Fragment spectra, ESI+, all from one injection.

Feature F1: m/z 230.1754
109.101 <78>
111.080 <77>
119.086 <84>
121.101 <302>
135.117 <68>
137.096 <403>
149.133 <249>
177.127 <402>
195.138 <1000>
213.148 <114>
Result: Likely formula C12H20O3 ([M+NH4]+, ion C12H24NO3+). Likely class: Lactones. Retention 6.8 min.
Peaks:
109.101 = C8H13+
111.080 = C7H11O+
119.086 = C9H11+
121.101 = C9H13+
135.117 = C10H15+ loss of C2H9NO3
137.096 = C9H13O+ loss of C3H11NO2
149.133 = C11H17+ loss of CH7NO3
177.127 = C12H17O+ loss of 2 H2O + NH3
195.138 = C12H19O2+ loss of H2O + NH3
213.148 = C12H21O3+ loss of NH3

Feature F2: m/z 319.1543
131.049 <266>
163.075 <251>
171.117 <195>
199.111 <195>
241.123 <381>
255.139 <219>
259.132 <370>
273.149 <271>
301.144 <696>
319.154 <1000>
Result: Composition C18H23O5+; not identified further. Retention 6.7 min.
Peaks:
131.049 = C9H7O+
163.075 = C10H11O2+
171.117 = C13H15+
199.111 = C14H15O+
241.123 = C16H17O2+ loss of C2H6O3
255.139 = C17H19O2+ loss of CH2O2 + H2O
259.132 = C16H19O3+ loss of C2H4O2
273.149 = C17H21O3+ loss of CH2O2
301.144 = C18H21O4+ loss of H2O
319.154 = C18H23O5+ precursor

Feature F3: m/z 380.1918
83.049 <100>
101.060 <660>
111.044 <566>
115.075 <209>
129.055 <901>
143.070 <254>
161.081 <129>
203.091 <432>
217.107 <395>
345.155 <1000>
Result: Likely formula C16H26O9 ([M+NH4]+, ion C16H30NO9+). Retention 6.8 min.
Peaks:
83.049 = C5H7O+
101.060 = C5H9O2+
111.044 = C6H7O2+
115.075 = C6H11O2+
129.055 = C6H9O3+
143.070 = C7H11O3+
161.081 = C7H13O4+
203.091 = C9H15O5+
217.107 = C10H17O5+
345.155 = C16H25O8+ loss of H2O + NH3

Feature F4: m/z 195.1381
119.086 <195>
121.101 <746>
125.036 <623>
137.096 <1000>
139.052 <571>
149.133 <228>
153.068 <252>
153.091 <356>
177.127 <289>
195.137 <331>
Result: Likely formula C12H18O2 ([M+H]+, ion C12H19O2+). Retention 6.8 min.
Peaks:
119.086 = C9H11+ loss of C3H8O2
121.101 = C9H13+ loss of C3H6O2
137.096 = C9H13O+ loss of C3H6O
149.133 = C11H17+ loss of CH2O2
153.091 = C9H13O2+ loss of C3H6
177.127 = C12H17O+ loss of H2O
195.137 = C12H19O2+ precursor

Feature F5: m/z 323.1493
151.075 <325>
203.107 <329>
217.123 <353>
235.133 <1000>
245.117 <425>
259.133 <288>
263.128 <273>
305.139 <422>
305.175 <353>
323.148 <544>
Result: Composition C17H23O6+; not identified further. Retention 6.7 min.
Peaks:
151.075 = C9H11O2+
203.107 = C13H15O2+
217.123 = C14H17O2+
235.133 = C14H19O3+ loss of C3H4O3
245.117 = C15H17O3+ loss of C2H6O3
259.133 = C16H19O3+ loss of CH2O2 + H2O
263.128 = C15H19O4+ loss of C2H4O2
305.139 = C17H21O5+ loss of H2O
323.148 = C17H23O6+ precursor

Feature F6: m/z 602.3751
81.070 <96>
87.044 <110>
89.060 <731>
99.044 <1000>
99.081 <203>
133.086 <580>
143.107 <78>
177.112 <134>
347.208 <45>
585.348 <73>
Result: Likely formula C27H52O13 ([M+NH4]+, ion C27H56NO13+). Retention 6.7 min.
Peaks:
81.070 = C6H9+
87.044 = C4H7O2+
89.060 = C4H9O2+
99.044 = C5H7O2+
99.081 = C6H11O+
133.086 = C6H13O3+
143.107 = C8H15O2+
177.112 = C8H17O4+
585.348 = C27H53O13+ loss of NH3

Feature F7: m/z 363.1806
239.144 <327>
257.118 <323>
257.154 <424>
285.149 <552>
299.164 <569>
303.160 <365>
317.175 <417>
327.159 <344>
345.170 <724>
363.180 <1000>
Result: Composition C20H27O6+; not identified further. Retention 6.7 min.
Peaks:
239.144 = C17H19O+
257.118 = C16H17O3+
257.154 = C17H21O2+
285.149 = C18H21O3+ loss of C2H6O3
299.164 = C19H23O3+ loss of CH2O2 + H2O
303.160 = C18H23O4+ loss of C2H4O2
317.175 = C19H25O4+ loss of CH2O2
327.159 = C20H23O4+ loss of 2 H2O
345.170 = C20H25O5+ loss of H2O
363.180 = C20H27O6+ precursor

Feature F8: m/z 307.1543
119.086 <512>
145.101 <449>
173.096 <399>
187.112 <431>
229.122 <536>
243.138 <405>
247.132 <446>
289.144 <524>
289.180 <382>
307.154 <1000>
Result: Composition C17H23O5+; not identified further. Retention 6.7 min.
Peaks:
119.086 = C9H11+
145.101 = C11H13+
173.096 = C12H13O+
187.112 = C13H15O+
229.122 = C15H17O2+ loss of C2H6O3
243.138 = C16H19O2+ loss of CH2O2 + H2O
247.132 = C15H19O3+ loss of C2H4O2
289.144 = C17H21O4+ loss of H2O
307.154 = C17H23O5+ precursor

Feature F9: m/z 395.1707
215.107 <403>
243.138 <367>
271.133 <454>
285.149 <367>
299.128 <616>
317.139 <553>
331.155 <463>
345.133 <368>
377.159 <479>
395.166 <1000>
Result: Unknown. Retention 6.8 min.

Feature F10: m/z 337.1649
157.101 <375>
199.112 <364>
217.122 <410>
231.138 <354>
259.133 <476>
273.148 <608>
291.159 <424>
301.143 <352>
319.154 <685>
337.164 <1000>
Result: Composition C18H25O6+; not identified further. Retention 6.7 min.
Peaks:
157.101 = C12H13+
199.112 = C14H15O+
217.122 = C14H17O2+
231.138 = C15H19O2+
259.133 = C16H19O3+ loss of C2H6O3
273.148 = C17H21O3+ loss of CH2O2 + H2O
291.159 = C17H23O4+ loss of CH2O2
301.143 = C18H21O4+ loss of 2 H2O
319.154 = C18H23O5+ loss of H2O
337.164 = C18H25O6+ precursor

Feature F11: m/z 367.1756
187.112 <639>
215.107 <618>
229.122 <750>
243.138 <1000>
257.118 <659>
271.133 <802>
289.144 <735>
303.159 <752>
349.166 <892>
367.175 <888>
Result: Likely formula C19H26O7 ([M+H]+, ion C19H27O7+). Retention 6.8 min.
Peaks:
187.112 = C13H15O+
215.107 = C14H15O2+
229.122 = C15H17O2+
243.138 = C16H19O2+
257.118 = C16H17O3+
271.133 = C17H19O3+ loss of C2H8O4
289.144 = C17H21O4+ loss of C2H6O3
303.159 = C18H23O4+ loss of CH2O2 + H2O
349.166 = C19H25O6+ loss of H2O
367.175 = C19H27O7+ precursor

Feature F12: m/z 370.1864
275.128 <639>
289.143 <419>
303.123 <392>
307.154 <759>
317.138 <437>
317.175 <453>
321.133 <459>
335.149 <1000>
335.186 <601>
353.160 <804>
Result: Likely formula C18H24O7 ([M+NH4]+, ion C18H28NO7+). Retention 6.7 min.
Peaks:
275.128 = C16H19O4+ loss of C2H9NO3
289.143 = C17H21O4+ loss of CH7NO3
303.123 = C17H19O5+ loss of CH9NO2
307.154 = C17H23O5+ loss of CH5NO2
317.138 = C18H21O5+ loss of 2 H2O + NH3
321.133 = C17H21O6+ loss of CH7NO
335.149 = C18H23O6+ loss of H2O + NH3
353.160 = C18H25O7+ loss of NH3

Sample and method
Source given for the study: environmental samples
Instrument: Q Exactive
Preparation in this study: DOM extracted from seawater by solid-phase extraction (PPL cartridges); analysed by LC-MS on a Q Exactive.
Extract: solid-phase extraction (PPL)
Setting: coral reef
Material: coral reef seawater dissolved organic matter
Method: Q Exactive LC-MS
Data set: DOM - Curacao Coral Reef
MassIVE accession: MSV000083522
